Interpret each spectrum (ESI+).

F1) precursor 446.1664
85.0286 Th, 4;
141.0185 Th, 16 C6H5O4+;
159.0291 Th, 6 C6H7O5+;
161.0964 Th, 20 C11H13O+;
189.0914 Th, 7 C12H13O2+;
207.1020 Th, 100 C12H15O3+;
270.0769 Th, 23;
270.1127 Th, 3;
347.1157 Th, 3;
382.1867 Th, 6
Which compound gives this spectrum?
Likely formula C19H24O11 ([M+NH4]+, ion C19H28NO11+). (p = 0.93). CE 30.

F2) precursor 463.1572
287.0913 Th, 2;
287.1253 Th, 100 C15H20NaO4+;
463.1573 Th, 2 C21H28NaO10+ precursor
Which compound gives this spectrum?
Likely formula C21H28O10 ([M+Na]+, ion C21H28NaO10+). (p = 0.97). CE 20.
Ranked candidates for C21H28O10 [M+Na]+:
  gamma-CEHC glucuronide, Cc1c(OC2OC(C(=O)O)C(O)C(O)C2O)cc2c(c1C)OC(C)(CCC(=O)O)CC2 (15%)
  none of these (85%)

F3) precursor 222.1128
105.0338 Th, 9 C7H5O+;
149.0237 Th, 13 C8H5O3+ (loss of C4H11N);
178.2265 Th, 1;
179.9928 Th, 1;
194.0926 Th, 1;
198.9969 Th, 1;
199.0645 Th, 1;
204.0659 Th, 1;
204.1022 Th, 1 C12H14NO2+ (loss of H2O);
222.1129 Th, 100 C12H16NO3+ precursor
Best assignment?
Ion formula C12H16NO3+; adduct and structure open. (p = 0.99). CE 15.

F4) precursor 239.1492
89.0599 Th, 100 C4H9O2+;
107.0703 Th, 2;
117.0700 Th, 8 C9H9+;
129.0701 Th, 8;
133.0860 Th, 11 C6H13O3+;
142.0777 Th, 3;
157.1013 Th, 5;
193.0857 Th, 3;
198.0240 Th, 2
Identity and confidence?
Likely formula C10H22O6 ([M+H]+, ion C10H23O6+). (p = 0.98). CE 30.
Ranked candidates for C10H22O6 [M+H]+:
  pentaethylene glycol, OCCOCCOCCOCCOCCO (43%)
  none of these (57%)

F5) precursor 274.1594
84.9598 Th, 5;
105.0701 Th, 22 C8H9+;
117.0853 Th, 10;
130.0651 Th, 4;
180.0808 Th, 8 C13H10N+ (loss of C7H10);
181.0888 Th, 22 C13H11N+•;
196.1122 Th, 100 C14H14N+ (loss of C6H6);
214.9178 Th, 2;
232.9288 Th, 4;
274.1591 Th, 31 C20H20N+ precursor
Identity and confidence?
Likely formula C20H19N ([M+H]+, ion C20H20N+). (p = 0.96). CE 30.
Ranked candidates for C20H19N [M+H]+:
  N-phenyl-2-(1-phenylethyl)aniline, CC(c1ccccc1)c1ccccc1Nc1ccccc1 (43%)
  CC(c1ccccc1)c1cccc(-c2ccccc2)c1N (in silico) (8%)
  none of these (49%)

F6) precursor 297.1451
81.0339 Th, 7 C5H5O+;
99.0443 Th, 4 C5H7O2+;
163.0871 Th, 33 C9H11N2O+;
175.0870 Th, 100 C10H11N2O+;
205.0977 Th, 11 C11H13N2O2+ (loss of C3H8O3);
215.1181 Th, 9 C13H15N2O+ (loss of CH6O4);
222.0553 Th, 4;
243.1136 Th, 8 C14H15N2O2+ (loss of 3 H2O);
279.1346 Th, 17 C14H19N2O4+ (loss of H2O);
297.1453 Th, 9 C14H21N2O5+ precursor
What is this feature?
Likely formula C14H20N2O5 ([M+H]+, ion C14H21N2O5+). Likely class: Benzimidazoles. (p = 0.97). CE 30.
Ranked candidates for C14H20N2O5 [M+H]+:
  Cc1cc2[nH]c(=O)n(CC(O)C(O)C(O)CO)c2cc1C (in silico) (16%)
  none of these (84%)

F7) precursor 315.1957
147.0807 Th, 8 C10H11O+;
187.1122 Th, 100 C13H15O+;
199.1119 Th, 10 C14H15O+;
214.9182 Th, 7;
223.9042 Th, 12;
227.1434 Th, 11 C16H19O+ (loss of C4H8O2);
232.9284 Th, 11;
251.8992 Th, 10;
269.1906 Th, 13 C19H25O+ (loss of CH2O2);
315.1958 Th, 23 C20H27O3+ precursor
Identity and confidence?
Likely formula C20H26O3 ([M+H]+, ion C20H27O3+). Likely class: Prenol lipids. (p = 0.93). CE 30.
Ranked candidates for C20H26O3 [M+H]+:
  CC(C)c1ccc2c(c1)C(=O)CC1C(C)(C(=O)O)CCCC21C (34%)
  CC(C)c1ccc2c(c1)C(=O)CC1C(C)(OC=O)CCCC21C (4%)
  none of these (62%)

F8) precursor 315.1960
144.9916 Th, 6;
187.1119 Th, 65 C13H15O+;
214.9173 Th, 7;
232.9285 Th, 13;
251.8988 Th, 9;
269.1895 Th, 10 C19H25O+ (loss of CH2O2);
271.1401 Th, 7;
297.2209 Th, 5;
309.8998 Th, 7;
315.1958 Th, 100 C20H27O3+ precursor
Which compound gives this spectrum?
Likely formula C20H26O3 ([M+H]+, ion C20H27O3+). Likely class: Prenol lipids. (p = 0.94). CE 25.
Ranked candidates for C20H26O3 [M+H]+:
  CC(C)c1ccc2c(c1)C(=O)CC1C(C)(C(=O)O)CCCC21C (34%)
  CC(C)c1ccc2c(c1)C(=O)CC1C(C)(OC=O)CCCC21C (4%)
  none of these (62%)

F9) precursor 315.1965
116.0707 Th, 6;
156.1386 Th, 12;
187.1121 Th, 100 C13H15O+;
199.1122 Th, 6 C14H15O+;
213.1279 Th, 6 C15H17O+;
227.1436 Th, 11 C16H19O+ (loss of C4H8O2);
232.9285 Th, 6;
251.8992 Th, 9;
269.1906 Th, 18 C19H25O+ (loss of CH2O2);
315.1959 Th, 59 C20H27O3+ precursor
Which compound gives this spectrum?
Likely formula C20H26O3 ([M+H]+, ion C20H27O3+). Likely class: Prenol lipids. (p = 0.95). CE 25.
Ranked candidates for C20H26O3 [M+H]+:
  CC(C)c1ccc2c(c1)C(=O)CC1C(C)(C(=O)O)CCCC21C (34%)
  CC(C)c1ccc2c(c1)C(=O)CC1C(C)(OC=O)CCCC21C (4%)
  none of these (62%)

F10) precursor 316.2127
81.0702 Th, 79 C6H9+;
84.9601 Th, 33;
85.0287 Th, 100 C4H5O2+;
95.0859 Th, 23 C7H11+;
99.0808 Th, 66 C6H11O+;
149.0965 Th, 27 C10H13O+;
176.0390 Th, 17;
188.1157 Th, 22;
195.9090 Th, 20;
213.9196 Th, 17
Best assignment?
Level 3: CAR 9:1;O | C16H29NO5 | [M+H]+. CE 40.

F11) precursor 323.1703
87.0442 Th, 24 C4H7O2+;
89.0599 Th, 33 C4H9O2+;
103.0391 Th, 100 C4H7O3+;
131.0701 Th, 8 C6H11O3+;
133.0859 Th, 22 C6H13O3+;
147.0653 Th, 8 C6H11O4+;
160.0737 Th, 6;
191.0704 Th, 8 C11H11O3+;
226.1045 Th, 8;
277.0959 Th, 26
What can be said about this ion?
Ion formula C14H27O8+; adduct and structure open. (p = 1.00). CE 20.
Ranked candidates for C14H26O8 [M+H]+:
  1,4,7,10,13,16,19-heptaoxacyclohenicosan-2-one, O=C1COCCOCCOCCOCCOCCOCCO1 (43%)
  none of these (57%)

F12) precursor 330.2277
60.0810 Th, 10 C3H10N+;
85.0286 Th, 100 C4H5O2+;
107.0854 Th, 8 C8H11+;
109.1013 Th, 53 C8H13+;
123.1170 Th, 9 C9H15+;
133.1012 Th, 16 C10H13+;
151.1118 Th, 16 C10H15O+;
209.1647 Th, 10;
253.1431 Th, 9 C14H21O4+ (loss of C3H11NO);
330.2275 Th, 29 C17H32NO5+ precursor
Which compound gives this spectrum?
Level 3: CAR 10:1;O | C17H31NO5 | [M+H]+. CE 30.

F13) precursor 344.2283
85.0286 Th, 24 C4H5O2+;
86.0965 Th, 5;
89.0599 Th, 100 C4H9O2+;
109.1012 Th, 5 C8H13+;
119.0854 Th, 6 C9H11+;
133.0862 Th, 17 C6H13O3+;
137.0961 Th, 7 C9H13O+;
147.1171 Th, 4 C11H15+;
151.0754 Th, 5 C9H11O2+;
223.0265 Th, 5
Identity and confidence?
[M+NH4]+ of C14H30O8: heptaethylene glycol, OCCOCCOCCOCCOCCOCCOCCO. Likely class: Organooxygen compounds. (p = 0.92). CE 40.
Ranked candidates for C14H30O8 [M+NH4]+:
  heptaethylene glycol, OCCOCCOCCOCCOCCOCCOCCO (92%)
  none of these (8%)

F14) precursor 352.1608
71.0495 Th, 28 C4H7O+;
85.0286 Th, 5 C4H5O2+;
114.0665 Th, 3;
141.0914 Th, 32 C8H13O2+;
159.1019 Th, 100 C8H15O3+;
176.0710 Th, 3;
186.2263 Th, 3;
261.1032 Th, 4;
311.1176 Th, 2;
334.2216 Th, 6
Best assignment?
Likely formula C14H22O9 ([M+NH4]+, ion C14H26NO9+). Likely class: Organooxygen compounds. (p = 0.97). CE 25.

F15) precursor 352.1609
71.0494 Th, 8 C4H7O+;
114.0664 Th, 2;
141.0914 Th, 4 C8H13O2+;
159.1019 Th, 100 C8H15O3+;
176.0708 Th, 2;
178.2277 Th, 6;
329.3243 Th, 3;
334.2216 Th, 5
Annotation?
Likely formula C14H22O9 ([M+NH4]+, ion C14H26NO9+). Likely class: Organooxygen compounds. (p = 0.97). CE 20.

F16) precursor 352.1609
71.0494 Th, 31 C4H7O+;
84.0809 Th, 4;
85.0286 Th, 9 C4H5O2+;
93.0368 Th, 4;
141.0913 Th, 29 C8H13O2+;
159.1019 Th, 100 C8H15O3+;
176.0708 Th, 4;
261.1027 Th, 4;
329.3239 Th, 5;
334.2215 Th, 6
Which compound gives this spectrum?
Likely formula C14H22O9 ([M+NH4]+, ion C14H26NO9+). Likely class: Organooxygen compounds. (p = 0.97). CE 25.

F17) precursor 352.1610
71.0495 Th, 3;
114.0664 Th, 3;
141.0914 Th, 27 C8H13O2+;
159.1019 Th, 100 C8H15O3+;
176.1287 Th, 10 C8H18NO3+;
311.1170 Th, 2;
329.3239 Th, 2;
352.1595 Th, 30 C14H26NO9+ precursor
Identity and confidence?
Likely formula C14H22O9 ([M+NH4]+, ion C14H26NO9+). Likely class: Organooxygen compounds. (p = 0.96). CE 10.

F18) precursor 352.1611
71.0495 Th, 62 C4H7O+;
84.0810 Th, 10;
85.0286 Th, 14 C4H5O2+;
114.0663 Th, 12;
114.0788 Th, 4;
130.0654 Th, 7;
131.0860 Th, 5 C10H11+;
141.0914 Th, 30 C8H13O2+;
159.1020 Th, 100 C8H15O3+;
162.0986 Th, 4
Identity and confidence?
Likely formula C14H22O9 ([M+NH4]+, ion C14H26NO9+). Likely class: Organooxygen compounds. (p = 0.96). CE 30.

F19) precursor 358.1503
58.0653 Th, 3;
146.0967 Th, 3;
148.1124 Th, 4 C10H14N+;
164.1073 Th, 100 C10H14NO+;
294.1316 Th, 2
What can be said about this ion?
Ion formula C16H24NO8+; adduct and structure open. Likely class: Organooxygen compounds. (p = 1.00). CE 25.

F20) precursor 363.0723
165.0889 Th, 6 C8H14NaO2+;
169.1338 Th, 11;
183.0994 Th, 15 C8H16NaO3+;
202.9620 Th, 2;
220.9727 Th, 3;
265.1050 Th, 100 C12H18NaO5+ (loss of H2O4S);
345.0623 Th, 11 C12H18NaO8S+ (loss of H2O);
346.1772 Th, 2;
363.0727 Th, 20 C12H20NaO9S+ precursor
What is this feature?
Likely formula C12H20O9S ([M+Na]+, ion C12H20NaO9S+). (p = 0.99). CE 15.

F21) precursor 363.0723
100.0759 Th, 5;
165.0888 Th, 6 C8H14NaO2+;
169.1338 Th, 20;
183.0994 Th, 10 C8H16NaO3+;
202.9624 Th, 3;
220.9727 Th, 3;
237.1101 Th, 3;
238.0390 Th, 4;
265.1049 Th, 100 C12H18NaO5+ (loss of H2O4S)
Which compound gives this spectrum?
Likely formula C12H20O9S ([M+Na]+, ion C12H20NaO9S+). (p = 0.99). CE 25.

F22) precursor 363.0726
97.1011 Th, 3;
100.0760 Th, 12;
165.0887 Th, 4 C8H14NaO2+;
169.1338 Th, 21;
183.0993 Th, 8 C8H16NaO3+;
202.9624 Th, 3;
220.9727 Th, 3;
237.1099 Th, 4 C11H18NaO4+;
238.0390 Th, 6;
265.1049 Th, 100 C12H18NaO5+ (loss of H2O4S)
Best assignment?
Likely formula C12H20O9S ([M+Na]+, ion C12H20NaO9S+). (p = 0.98). CE 30.

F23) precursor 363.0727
165.0889 Th, 5 C8H14NaO2+;
169.1338 Th, 11;
183.0995 Th, 14 C8H16NaO3+;
220.9732 Th, 4;
265.1051 Th, 100 C12H18NaO5+ (loss of H2O4S);
345.0623 Th, 10 C12H18NaO8S+ (loss of H2O);
345.1131 Th, 2;
363.0728 Th, 17 C12H20NaO9S+ precursor
Identity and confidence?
Likely formula C12H20O9S ([M+Na]+, ion C12H20NaO9S+). (p = 0.99). CE 15.

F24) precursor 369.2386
72.0445 Th, 2;
95.0492 Th, 2;
100.0759 Th, 100 C5H10NO+;
169.1336 Th, 5 C9H17N2O+
What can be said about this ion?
Tentative composition C19H33N2O5+. (p = 0.90). CE 50.

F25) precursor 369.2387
100.0759 Th, 100 C5H10NO+;
169.1337 Th, 83 C9H17N2O+;
269.1498 Th, 5 C13H21N2O4+;
270.1702 Th, 5 C14H24NO4+ (loss of C5H9NO);
351.2282 Th, 3;
352.2122 Th, 3;
369.2387 Th, 33 C19H33N2O5+ precursor
Annotation?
Tentative composition C19H33N2O5+. (p = 0.90). CE 30.

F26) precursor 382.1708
108.9597 Th, 4;
143.1067 Th, 15 C8H15O2+;
171.1017 Th, 100 C9H15O3+;
181.8236 Th, 4;
189.1122 Th, 81 C9H17O4+;
206.1169 Th, 5 C12H16NO2+;
206.1389 Th, 7 C9H20NO4+;
207.0992 Th, 4;
340.0546 Th, 4;
375.2864 Th, 3
What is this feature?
Likely formula C15H24O10 ([M+NH4]+, ion C15H28NO10+). (p = 0.97). CE 15.

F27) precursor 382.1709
111.0247 Th, 7;
121.0318 Th, 7;
143.1063 Th, 12 C8H15O2+;
171.1015 Th, 100 C9H15O3+;
188.8280 Th, 6;
189.1122 Th, 90 C9H17O4+;
206.1387 Th, 15 C9H20NO4+;
359.9087 Th, 7;
377.2861 Th, 7;
382.1710 Th, 11 C15H28NO10+ precursor
Best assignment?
Likely formula C15H24O10 ([M+NH4]+, ion C15H28NO10+). (p = 0.96). CE 10.

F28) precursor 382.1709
79.0198 Th, 6;
80.0495 Th, 6;
118.9996 Th, 6;
143.1066 Th, 31 C8H15O2+;
171.1013 Th, 100 C9H15O3+;
189.1121 Th, 75 C9H17O4+;
207.0980 Th, 6;
310.1848 Th, 8;
323.0673 Th, 6;
336.8955 Th, 7
Best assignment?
Likely formula C15H24O10 ([M+NH4]+, ion C15H28NO10+). (p = 0.96). CE 20.

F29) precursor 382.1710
125.0962 Th, 8 C8H13O+;
136.0486 Th, 4;
143.1068 Th, 31 C8H15O2+;
171.1017 Th, 100 C9H15O3+;
189.1123 Th, 65 C9H17O4+;
206.0894 Th, 8;
206.1174 Th, 9 C12H16NO2+;
207.0649 Th, 4;
244.0419 Th, 5;
266.0357 Th, 4
Best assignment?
Likely formula C15H24O10 ([M+NH4]+, ion C15H28NO10+). (p = 0.95). CE 20.

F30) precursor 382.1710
50.0293 Th, 7;
97.1011 Th, 16 C7H13+;
125.0961 Th, 10 C8H13O+;
129.8862 Th, 6;
139.1668 Th, 6;
143.1067 Th, 50 C8H15O2+;
171.1016 Th, 93 C9H15O3+;
189.1122 Th, 100 C9H17O4+;
206.1175 Th, 8 C12H16NO2+;
207.0654 Th, 7 C11H11O4+
Which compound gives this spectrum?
Likely formula C15H24O10 ([M+NH4]+, ion C15H28NO10+). (p = 0.93). CE 25.

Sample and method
Source given for the study: Homo sapiens
Dataset: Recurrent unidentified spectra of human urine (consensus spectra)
